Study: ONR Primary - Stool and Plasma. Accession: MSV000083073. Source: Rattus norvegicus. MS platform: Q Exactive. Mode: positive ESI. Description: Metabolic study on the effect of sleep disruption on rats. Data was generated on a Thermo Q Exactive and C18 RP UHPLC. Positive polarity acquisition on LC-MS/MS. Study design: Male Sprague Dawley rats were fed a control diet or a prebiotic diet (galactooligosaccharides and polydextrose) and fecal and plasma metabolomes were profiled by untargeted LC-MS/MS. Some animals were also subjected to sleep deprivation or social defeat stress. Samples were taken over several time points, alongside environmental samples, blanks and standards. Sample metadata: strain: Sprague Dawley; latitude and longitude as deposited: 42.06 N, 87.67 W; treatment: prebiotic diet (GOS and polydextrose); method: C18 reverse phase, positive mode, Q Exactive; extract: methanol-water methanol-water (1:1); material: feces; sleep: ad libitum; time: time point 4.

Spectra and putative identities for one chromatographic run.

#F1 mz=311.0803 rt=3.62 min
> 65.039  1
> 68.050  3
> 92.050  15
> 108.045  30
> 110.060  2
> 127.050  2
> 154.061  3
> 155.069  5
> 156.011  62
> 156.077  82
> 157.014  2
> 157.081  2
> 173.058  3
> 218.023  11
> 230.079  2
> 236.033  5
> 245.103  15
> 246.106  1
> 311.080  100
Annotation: Neutral formula C12H14N4O4S ([M+H]+); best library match Sulfadimethoxine, SMILES COc1cc(NS(=O)(=O)c2ccc(N)cc2)nc(OC)n1. Ambiguous: Sulfadoxine (COc1ncnc(NS(=O)(=O)c2ccc(N)cc2)c1OC) fits too.
Peak assignments: 311.080 C12H15N4O4S+ precursor | 245.103 C12H13N4O2+ (loss of H2O2S) | 218.023 C6H8N3O4S+ (loss of C6H7N) | 156.077 C6H10N3O2+ | 156.011 C6H6NO2S+ | 154.061 C6H8N3O2+ | 127.050 C5H7N2O2+ | 110.060 C6H8NO+ | 108.045 C6H6NO+ | 92.050 C6H6N+ | 65.039 C5H5+

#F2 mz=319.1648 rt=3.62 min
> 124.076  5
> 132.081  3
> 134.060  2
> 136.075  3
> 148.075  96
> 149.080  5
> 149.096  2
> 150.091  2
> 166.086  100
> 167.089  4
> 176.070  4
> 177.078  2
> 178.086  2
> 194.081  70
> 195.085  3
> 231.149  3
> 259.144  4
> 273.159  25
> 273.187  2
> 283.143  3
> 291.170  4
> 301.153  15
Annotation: C17H23N2O4+; most likely C17H22N2O4 as [M+H]+. No structure assigned.
Peak assignments: 273.159 C16H21N2O2+ (loss of CH2O2) | 194.081 C10H12NO3+ | 166.086 C9H12NO2+ | 148.075 C9H10NO+ | 124.076 C7H10NO+

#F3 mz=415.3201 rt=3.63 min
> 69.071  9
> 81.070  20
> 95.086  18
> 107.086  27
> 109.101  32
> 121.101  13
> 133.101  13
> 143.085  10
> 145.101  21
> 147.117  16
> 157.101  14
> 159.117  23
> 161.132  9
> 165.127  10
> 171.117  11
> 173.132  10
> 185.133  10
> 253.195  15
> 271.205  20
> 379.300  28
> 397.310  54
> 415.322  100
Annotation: The ion is C27H43O3+.
Peak assignments: 415.322 C27H43O3+ precursor | 397.310 C27H41O2+ (loss of H2O) | 379.300 C27H39O+ (loss of 2 H2O) | 253.195 C19H25+ | 185.133 C14H17+ | 173.132 C13H17+ | 171.117 C13H15+ | 165.127 C11H17O+ | 161.132 C12H17+ | 159.117 C12H15+ | 157.101 C12H13+ | 147.117 C11H15+ | 145.101 C11H13+ | 143.085 C11H11+ | 133.101 C10H13+ | 121.101 C9H13+ | 109.101 C8H13+ | 107.086 C8H11+ | 95.086 C7H11+ | 81.070 C6H9+ | 69.071 C5H9+

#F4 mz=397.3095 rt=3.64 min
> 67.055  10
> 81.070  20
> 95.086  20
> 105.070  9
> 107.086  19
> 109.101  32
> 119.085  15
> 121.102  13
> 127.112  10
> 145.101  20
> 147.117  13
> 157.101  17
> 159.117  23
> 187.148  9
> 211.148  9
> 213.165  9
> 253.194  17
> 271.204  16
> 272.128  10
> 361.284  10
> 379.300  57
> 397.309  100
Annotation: The ion is C27H41O2+. Likely class: Steroids and steroid derivatives.
Peak assignments: 397.309 C27H41O2+ precursor | 379.300 C27H39O+ (loss of H2O) | 213.165 C16H21+ | 211.148 C16H19+ | 187.148 C14H19+ | 159.117 C12H15+ | 157.101 C12H13+ | 147.117 C11H15+ | 145.101 C11H13+ | 127.112 C8H15O+ | 121.102 C9H13+ | 119.085 C9H11+ | 109.101 C8H13+ | 107.086 C8H11+ | 105.070 C8H9+ | 95.086 C7H11+ | 81.070 C6H9+ | 67.055 C5H7+

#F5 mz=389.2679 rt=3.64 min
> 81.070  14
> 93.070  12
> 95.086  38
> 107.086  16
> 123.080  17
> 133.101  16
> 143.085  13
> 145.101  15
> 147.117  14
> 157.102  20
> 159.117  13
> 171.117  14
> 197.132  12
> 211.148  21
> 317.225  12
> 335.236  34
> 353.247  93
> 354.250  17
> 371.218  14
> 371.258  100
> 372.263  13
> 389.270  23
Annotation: The ion is C24H37O4+.
Peak assignments: 389.270 C24H37O4+ precursor | 371.258 C24H35O3+ (loss of H2O) | 353.247 C24H33O2+ (loss of 2 H2O) | 335.236 C24H31O+ (loss of 3 H2O) | 211.148 C16H19+ | 197.132 C15H17+ | 171.117 C13H15+ | 159.117 C12H15+ | 157.102 C12H13+ | 147.117 C11H15+ | 145.101 C11H13+ | 143.085 C11H11+ | 133.101 C10H13+ | 123.080 C8H11O+ | 107.086 C8H11+ | 95.086 C7H11+ | 93.070 C7H9+ | 81.070 C6H9+

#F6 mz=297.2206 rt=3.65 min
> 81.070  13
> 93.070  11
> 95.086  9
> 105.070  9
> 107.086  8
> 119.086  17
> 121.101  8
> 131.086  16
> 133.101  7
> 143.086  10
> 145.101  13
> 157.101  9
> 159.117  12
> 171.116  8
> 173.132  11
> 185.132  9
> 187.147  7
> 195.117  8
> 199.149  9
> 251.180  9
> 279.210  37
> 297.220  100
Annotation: The ion is C21H29O+.
Peak assignments: 297.220 C21H29O+ precursor | 279.210 C21H27+ (loss of H2O) | 251.180 C19H23+ (loss of C2H6O) | 199.149 C15H19+ (loss of C6H10O) | 195.117 C15H15+ | 187.147 C14H19+ | 185.132 C14H17+ | 173.132 C13H17+ | 171.116 C13H15+ | 159.117 C12H15+ | 157.101 C12H13+ | 145.101 C11H13+ | 143.086 C11H11+ | 133.101 C10H13+ | 131.086 C10H11+ | 121.101 C9H13+ | 119.086 C9H11+ | 107.086 C8H11+ | 105.070 C8H9+ | 95.086 C7H11+ | 93.070 C7H9+ | 81.070 C6H9+
Structure candidates for C21H30O2 [M+H-H2O]+, most likely first: 16-Dehydropregnenolone, CC(=O)C1=CCC2C3CC=C4CC(O)CCC4(C)C3CCC12C 0.15 | 3alpha-Ethynyl-3-hydroxy-5alpha-androstan-17-one, C#CC1(O)CCC2(C)C(CCC3C4CCC(=O)C4(C)CCC32)C1 0.06 | 17-alpha-Pregn-5-en-20-yne-3-beta,17-beta-diol, C#CC1(O)CCC2C3CC=C4CC(O)CCC4(C)C3CCC21C 0.05 | C#CCC12CCC3C(CCC4CC(O)CCC43C)C1CCC2=O 0.05 | CC12CCC3C(CC=C4CC(O)CCC43C)C1CCC2=CC=O 0.04 | something else 0.65

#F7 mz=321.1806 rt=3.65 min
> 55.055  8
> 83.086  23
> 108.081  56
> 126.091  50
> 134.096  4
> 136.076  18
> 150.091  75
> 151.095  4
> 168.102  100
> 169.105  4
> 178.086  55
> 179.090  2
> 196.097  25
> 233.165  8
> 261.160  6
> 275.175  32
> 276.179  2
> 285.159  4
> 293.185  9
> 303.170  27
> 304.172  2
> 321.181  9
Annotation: C17H25N2O4+; most likely C17H24N2O4 as [M+H]+. No structure assigned.
Peak assignments: 321.181 C17H25N2O4+ precursor | 303.170 C17H23N2O3+ (loss of H2O) | 293.185 C16H25N2O3+ (loss of CO) | 275.175 C16H23N2O2+ (loss of CH2O2) | 261.160 C15H21N2O2+ (loss of C2H4O2) | 233.165 C14H21N2O+ (loss of C3H4O3) | 196.097 C10H14NO3+ | 178.086 C10H12NO2+ | 168.102 C9H14NO2+ | 150.091 C9H12NO+ | 136.076 C8H10NO+ | 126.091 C7H12NO+ | 108.081 C7H10N+ | 83.086 C6H11+ | 55.055 C4H7+

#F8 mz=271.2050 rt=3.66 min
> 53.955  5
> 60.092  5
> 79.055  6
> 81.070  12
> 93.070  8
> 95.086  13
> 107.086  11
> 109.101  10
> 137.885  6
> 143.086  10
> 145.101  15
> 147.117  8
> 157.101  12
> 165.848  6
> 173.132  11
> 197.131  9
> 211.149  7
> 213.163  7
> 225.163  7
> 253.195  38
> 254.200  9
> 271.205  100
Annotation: The ion is C19H27O+. Likely class: Steroids and steroid derivatives. May be an in-source fragment of F3.
Peak assignments: 271.205 C19H27O+ precursor | 253.195 C19H25+ (loss of H2O) | 225.163 C17H21+ (loss of C2H6O) | 213.163 C16H21+ (loss of C3H6O) | 211.149 C16H19+ (loss of C3H8O) | 173.132 C13H17+ (loss of C6H10O) | 157.101 C12H13+ | 147.117 C11H15+ | 145.101 C11H13+ | 143.086 C11H11+ | 109.101 C8H13+ | 107.086 C8H11+ | 95.086 C7H11+ | 93.070 C7H9+ | 81.070 C6H9+ | 79.055 C6H7+

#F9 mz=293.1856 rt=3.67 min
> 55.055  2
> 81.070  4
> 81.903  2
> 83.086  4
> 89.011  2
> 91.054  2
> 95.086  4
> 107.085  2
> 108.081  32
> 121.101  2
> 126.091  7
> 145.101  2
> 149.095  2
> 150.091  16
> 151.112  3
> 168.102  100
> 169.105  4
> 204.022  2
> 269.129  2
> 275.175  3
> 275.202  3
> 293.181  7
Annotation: The ion is C16H25N2O3+.
Peak assignments: 168.102 C9H14NO2+ | 150.091 C9H12NO+ | 126.091 C7H12NO+ | 108.081 C7H10N+

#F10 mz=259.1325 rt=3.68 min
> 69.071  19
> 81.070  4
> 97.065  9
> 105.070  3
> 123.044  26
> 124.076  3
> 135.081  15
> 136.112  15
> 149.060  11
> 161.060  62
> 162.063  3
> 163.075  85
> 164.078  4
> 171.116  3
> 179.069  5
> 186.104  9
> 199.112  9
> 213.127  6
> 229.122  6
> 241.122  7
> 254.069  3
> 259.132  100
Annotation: The ion is C16H19O3+.
Peak assignments: 259.132 C16H19O3+ precursor | 241.122 C16H17O2+ (loss of H2O) | 229.122 C15H17O2+ (loss of CH2O) | 213.127 C15H17O+ (loss of CH2O2) | 199.112 C14H15O+ (loss of C2H4O2) | 186.104 C13H14O+• | 163.075 C10H11O2+ (loss of C6H8O) | 161.060 C10H9O2+ (loss of C6H10O) | 149.060 C9H9O2+ | 135.081 C9H11O+ | 123.044 C7H7O2+ | 105.070 C8H9+ | 97.065 C6H9O+ | 81.070 C6H9+ | 69.071 C5H9+

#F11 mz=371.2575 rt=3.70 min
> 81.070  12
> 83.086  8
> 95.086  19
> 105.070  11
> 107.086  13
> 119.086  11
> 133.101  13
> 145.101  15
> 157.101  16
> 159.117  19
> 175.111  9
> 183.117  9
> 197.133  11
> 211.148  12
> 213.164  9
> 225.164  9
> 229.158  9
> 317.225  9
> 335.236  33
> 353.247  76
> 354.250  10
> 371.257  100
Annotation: The ion is C24H35O3+.
Peak assignments: 371.257 C24H35O3+ precursor | 353.247 C24H33O2+ (loss of H2O) | 335.236 C24H31O+ (loss of 2 H2O) | 317.225 C24H29+ (loss of 3 H2O) | 229.158 C16H21O+ | 225.164 C17H21+ | 213.164 C16H21+ | 211.148 C16H19+ | 197.133 C15H17+ | 183.117 C14H15+ | 175.111 C12H15O+ | 159.117 C12H15+ | 157.101 C12H13+ | 145.101 C11H13+ | 133.101 C10H13+ | 119.086 C9H11+ | 107.086 C8H11+ | 105.070 C8H9+ | 95.086 C7H11+ | 83.086 C6H11+ | 81.070 C6H9+

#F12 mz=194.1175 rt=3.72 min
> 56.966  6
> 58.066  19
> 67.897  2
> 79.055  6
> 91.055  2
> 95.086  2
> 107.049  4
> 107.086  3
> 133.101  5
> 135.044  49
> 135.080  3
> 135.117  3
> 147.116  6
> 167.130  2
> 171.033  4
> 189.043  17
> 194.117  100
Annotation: The ion is C11H16NO2+.
Peak assignments: 194.117 C11H16NO2+ precursor | 135.117 C10H15+ (loss of CHNO2) | 135.080 C9H11O+ (loss of C2H5NO) | 135.044 C8H7O2+ (loss of C3H9N) | 133.101 C10H13+ (loss of CH3NO2) | 107.086 C8H11+ (loss of C3H5NO2) | 107.049 C7H7O+ (loss of C4H9NO) | 95.086 C7H11+ (loss of C4H5NO2) | 91.055 C7H7+ | 79.055 C6H7+ | 58.066 C3H8N+
Structure candidates for C11H16NO2 [M]+, most likely first: (4-carboxyphenyl)methyl-trimethylazanium, C[N+](C)(C)Cc1ccc(C(=O)O)cc1 0.25 | (3-carboxyphenyl)methyl-trimethylazanium, C[N+](C)(C)Cc1cccc(C(=O)O)c1 0.13 | something else 0.62

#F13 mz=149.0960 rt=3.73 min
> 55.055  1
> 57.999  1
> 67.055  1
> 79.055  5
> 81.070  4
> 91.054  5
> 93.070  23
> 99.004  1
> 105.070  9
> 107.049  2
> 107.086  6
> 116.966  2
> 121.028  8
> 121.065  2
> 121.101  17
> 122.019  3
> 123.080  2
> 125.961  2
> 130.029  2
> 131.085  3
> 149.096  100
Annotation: The ion is C10H13O+.
Peak assignments: 149.096 C10H13O+ precursor | 131.085 C10H11+ (loss of H2O) | 123.080 C8H11O+ (loss of C2H2) | 121.101 C9H13+ (loss of CO) | 121.065 C8H9O+ (loss of C2H4) | 107.086 C8H11+ (loss of C2H2O) | 107.049 C7H7O+ (loss of C3H6) | 105.070 C8H9+ (loss of C2H4O) | 93.070 C7H9+ (loss of C3H4O) | 91.054 C7H7+ (loss of C3H6O) | 81.070 C6H9+ (loss of C4H4O) | 79.055 C6H7+ (loss of C4H6O) | 67.055 C5H7+ (loss of C5H6O) | 55.055 C4H7+ (loss of C6H6O)
Structure candidates for C10H14O2 [M+H-H2O]+, most likely first: Perillic acid, C=C(C)C1CC=C(C(=O)O)CC1 0.22 | suspensolide, CC1=CCOC(=O)CC=CCC1 0.04 | something else 0.74

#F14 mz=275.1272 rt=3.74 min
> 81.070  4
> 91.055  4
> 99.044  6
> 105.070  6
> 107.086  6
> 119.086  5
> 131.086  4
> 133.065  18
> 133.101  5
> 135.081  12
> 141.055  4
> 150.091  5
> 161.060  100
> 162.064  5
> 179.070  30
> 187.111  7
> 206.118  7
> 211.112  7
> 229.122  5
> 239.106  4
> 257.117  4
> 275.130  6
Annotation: The ion is C16H19O4+.
Peak assignments: 275.130 C16H19O4+ precursor | 257.117 C16H17O3+ (loss of H2O) | 239.106 C16H15O2+ (loss of 2 H2O) | 229.122 C15H17O2+ (loss of CH2O2) | 211.112 C15H15O+ (loss of CH2O2 + H2O) | 187.111 C13H15O+ (loss of C3H4O3) | 179.070 C10H11O3+ (loss of C6H8O) | 161.060 C10H9O2+ | 135.081 C9H11O+ | 133.101 C10H13+ | 133.065 C9H9O+ | 119.086 C9H11+ | 107.086 C8H11+ | 105.070 C8H9+ | 99.044 C5H7O2+

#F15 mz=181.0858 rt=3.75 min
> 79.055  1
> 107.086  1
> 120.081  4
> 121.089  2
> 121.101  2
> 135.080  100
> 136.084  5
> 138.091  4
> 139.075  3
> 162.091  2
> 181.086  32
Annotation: The ion is C10H13O3+.
Peak assignments: 181.086 C10H13O3+ precursor | 135.080 C9H11O+ (loss of CH2O2)

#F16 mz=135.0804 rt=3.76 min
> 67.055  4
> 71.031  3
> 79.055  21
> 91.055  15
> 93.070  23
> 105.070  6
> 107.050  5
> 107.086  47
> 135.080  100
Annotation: The ion is C9H11O+.
Peak assignments: 135.080 C9H11O+ precursor | 107.086 C8H11+ (loss of CO) | 107.050 C7H7O+ (loss of C2H4) | 105.070 C8H9+ (loss of CH2O) | 93.070 C7H9+ (loss of C2H2O) | 91.055 C7H7+ (loss of C2H4O) | 79.055 C6H7+ (loss of C3H4O) | 67.055 C5H7+ (loss of C4H4O)

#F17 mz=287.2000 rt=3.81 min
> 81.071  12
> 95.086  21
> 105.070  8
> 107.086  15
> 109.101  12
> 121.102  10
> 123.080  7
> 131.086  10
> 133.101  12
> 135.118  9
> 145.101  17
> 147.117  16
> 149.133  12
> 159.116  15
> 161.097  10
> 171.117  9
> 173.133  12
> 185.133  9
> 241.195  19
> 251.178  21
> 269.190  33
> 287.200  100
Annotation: The ion is C19H27O2+.
Peak assignments: 287.200 C19H27O2+ precursor | 269.190 C19H25O+ (loss of H2O) | 241.195 C18H25+ (loss of CH2O2) | 185.133 C14H17+ | 173.133 C13H17+ | 171.117 C13H15+ | 161.097 C11H13O+ | 159.116 C12H15+ | 149.133 C11H17+ | 147.117 C11H15+ | 145.101 C11H13+ | 135.118 C10H15+ | 133.101 C10H13+ | 131.086 C10H11+ | 123.080 C8H11O+ | 121.102 C9H13+ | 109.101 C8H13+ | 107.086 C8H11+ | 105.070 C8H9+ | 95.086 C7H11+ | 81.071 C6H9+

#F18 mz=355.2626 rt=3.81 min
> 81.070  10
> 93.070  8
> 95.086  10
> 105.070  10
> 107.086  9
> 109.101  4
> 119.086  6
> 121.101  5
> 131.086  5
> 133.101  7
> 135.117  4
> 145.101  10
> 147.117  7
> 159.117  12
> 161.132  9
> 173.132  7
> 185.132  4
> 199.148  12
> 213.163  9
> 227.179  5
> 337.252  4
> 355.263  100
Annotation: The ion is C24H35O2+.
Peak assignments: 355.263 C24H35O2+ precursor | 337.252 C24H33O+ (loss of H2O) | 227.179 C17H23+ | 213.163 C16H21+ | 199.148 C15H19+ | 185.132 C14H17+ | 173.132 C13H17+ | 161.132 C12H17+ | 159.117 C12H15+ | 147.117 C11H15+ | 145.101 C11H13+ | 135.117 C10H15+ | 133.101 C10H13+ | 131.086 C10H11+ | 121.101 C9H13+ | 119.086 C9H11+ | 109.101 C8H13+ | 107.086 C8H11+ | 105.070 C8H9+ | 95.086 C7H11+ | 93.070 C7H9+ | 81.070 C6H9+

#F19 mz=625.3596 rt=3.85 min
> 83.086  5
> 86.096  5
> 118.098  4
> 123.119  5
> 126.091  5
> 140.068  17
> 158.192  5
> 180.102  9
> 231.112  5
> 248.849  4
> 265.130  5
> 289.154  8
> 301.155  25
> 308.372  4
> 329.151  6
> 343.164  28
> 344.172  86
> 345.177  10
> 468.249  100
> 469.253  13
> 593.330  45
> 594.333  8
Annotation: C34H49N4O7+; most likely C34H48N4O7 as [M+H]+. No structure assigned.
Peak assignments: 468.249 C26H34N3O5+ | 344.172 C19H24N2O4+• | 343.164 C16H25NO7+• | 329.151 C18H21N2O4+ | 301.155 C17H21N2O3+ | 289.154 C16H21N2O3+ | 265.130 C12H17N4O3+ | 180.102 C10H14NO2+ | 126.091 C7H12NO+ | 118.098 C4H12N3O+ | 86.096 C5H12N+ | 83.086 C6H11+

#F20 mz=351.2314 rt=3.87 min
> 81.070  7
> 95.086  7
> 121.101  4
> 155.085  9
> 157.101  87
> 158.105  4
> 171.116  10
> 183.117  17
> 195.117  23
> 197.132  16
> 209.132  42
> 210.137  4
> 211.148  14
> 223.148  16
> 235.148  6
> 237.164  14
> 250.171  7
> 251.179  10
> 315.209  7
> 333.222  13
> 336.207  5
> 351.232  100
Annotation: The ion is C24H31O2+.
Peak assignments: 351.232 C24H31O2+ precursor | 333.222 C24H29O+ (loss of H2O) | 251.179 C19H23+ | 237.164 C18H21+ | 235.148 C18H19+ | 223.148 C17H19+ | 211.148 C16H19+ | 209.132 C16H17+ | 197.132 C15H17+ | 195.117 C15H15+ | 183.117 C14H15+ | 171.116 C13H15+ | 157.101 C12H13+ | 155.085 C12H11+ | 121.101 C9H13+ | 95.086 C7H11+ | 81.070 C6H9+

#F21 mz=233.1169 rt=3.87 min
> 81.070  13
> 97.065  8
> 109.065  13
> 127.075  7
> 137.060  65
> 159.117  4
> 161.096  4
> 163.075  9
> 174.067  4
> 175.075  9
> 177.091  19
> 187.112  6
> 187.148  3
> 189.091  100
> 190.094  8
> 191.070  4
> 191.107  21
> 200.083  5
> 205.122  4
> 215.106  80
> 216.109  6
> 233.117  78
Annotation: The ion is C14H17O3+.
Peak assignments: 233.117 C14H17O3+ precursor | 215.106 C14H15O2+ (loss of H2O) | 191.107 C12H15O2+ (loss of C2H2O) | 189.091 C12H13O2+ (loss of C2H4O) | 187.112 C13H15O+ (loss of CH2O2) | 177.091 C11H13O2+ (loss of C3H4O) | 175.075 C11H11O2+ (loss of C3H6O) | 163.075 C10H11O2+ (loss of C4H6O) | 137.060 C8H9O2+ (loss of C6H8O) | 127.075 C7H11O2+ | 109.065 C7H9O+ | 97.065 C6H9O+ | 81.070 C6H9+

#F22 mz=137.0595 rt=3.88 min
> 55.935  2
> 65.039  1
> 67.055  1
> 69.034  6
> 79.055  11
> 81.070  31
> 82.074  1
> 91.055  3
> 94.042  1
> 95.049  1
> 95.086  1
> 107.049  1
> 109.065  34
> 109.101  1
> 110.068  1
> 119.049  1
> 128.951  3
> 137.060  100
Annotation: The ion is C8H9O2+.
Peak assignments: 137.060 C8H9O2+ precursor | 109.065 C7H9O+ (loss of CO) | 91.055 C7H7+ (loss of CH2O2) | 81.070 C6H9+ (loss of C2O2) | 79.055 C6H7+ (loss of C2H2O2) | 69.034 C4H5O+ (loss of C4H4O)

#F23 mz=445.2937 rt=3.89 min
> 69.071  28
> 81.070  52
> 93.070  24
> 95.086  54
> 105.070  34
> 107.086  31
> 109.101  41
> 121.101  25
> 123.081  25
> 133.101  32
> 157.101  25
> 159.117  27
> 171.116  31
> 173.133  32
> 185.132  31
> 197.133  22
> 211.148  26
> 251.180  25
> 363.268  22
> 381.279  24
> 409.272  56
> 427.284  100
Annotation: The ion is C27H41O5+.
Peak assignments: 427.284 C27H39O4+ (loss of H2O) | 381.279 C26H37O2+ (loss of CH2O2 + H2O) | 363.268 C26H35O+ (loss of CH6O4) | 251.180 C19H23+ | 211.148 C16H19+ | 197.133 C15H17+ | 185.132 C14H17+ | 173.133 C13H17+ | 159.117 C12H15+ | 157.101 C12H13+ | 133.101 C10H13+ | 123.081 C8H11O+ | 121.101 C9H13+ | 109.101 C8H13+ | 107.086 C8H11+ | 105.070 C8H9+ | 95.086 C7H11+ | 93.070 C7H9+ | 81.070 C6H9+ | 69.071 C5H9+

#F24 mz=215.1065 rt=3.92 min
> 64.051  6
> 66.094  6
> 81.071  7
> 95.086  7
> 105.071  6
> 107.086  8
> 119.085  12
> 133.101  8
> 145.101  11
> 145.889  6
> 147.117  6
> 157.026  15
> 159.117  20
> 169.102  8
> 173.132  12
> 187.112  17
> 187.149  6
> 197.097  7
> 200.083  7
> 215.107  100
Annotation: The ion is C14H15O2+.
Peak assignments: 215.107 C14H15O2+ precursor | 200.083 C13H12O2+• | 197.097 C14H13O+ (loss of H2O) | 187.112 C13H15O+ (loss of CO) | 169.102 C13H13+ (loss of CH2O2) | 159.117 C12H15+ (loss of C2O2) | 145.101 C11H13+ (loss of C3H2O2) | 133.101 C10H13+ (loss of C4H2O2) | 119.085 C9H11+ (loss of C5H4O2) | 107.086 C8H11+ | 95.086 C7H11+ | 81.071 C6H9+
Structure candidates, most likely first: fraxinellone, CC1=C2C(=O)OC(c3ccoc3)C2(C)CCC1 as [M+H-H2O]+ 0.09 | C1=CC2C(C1)C1C3C=C4OC5C(OC2C35)C41 as [M+H]+ 0.05 | something else 0.86

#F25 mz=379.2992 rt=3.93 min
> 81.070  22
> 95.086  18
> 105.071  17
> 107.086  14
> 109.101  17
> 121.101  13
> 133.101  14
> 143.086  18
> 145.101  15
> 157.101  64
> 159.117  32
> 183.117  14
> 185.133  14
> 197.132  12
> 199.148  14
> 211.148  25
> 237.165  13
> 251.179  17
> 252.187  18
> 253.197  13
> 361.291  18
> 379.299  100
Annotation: The ion is C27H39O+. Likely class: Steroids and steroid derivatives.
Peak assignments: 379.299 C27H39O+ precursor | 361.291 C27H37+ (loss of H2O) | 252.187 C19H24+• | 251.179 C19H23+ | 237.165 C18H21+ | 211.148 C16H19+ | 199.148 C15H19+ | 197.132 C15H17+ | 185.133 C14H17+ | 183.117 C14H15+ | 159.117 C12H15+ | 157.101 C12H13+ | 145.101 C11H13+ | 143.086 C11H11+ | 133.101 C10H13+ | 121.101 C9H13+ | 109.101 C8H13+ | 107.086 C8H11+ | 105.071 C8H9+ | 95.086 C7H11+ | 81.070 C6H9+
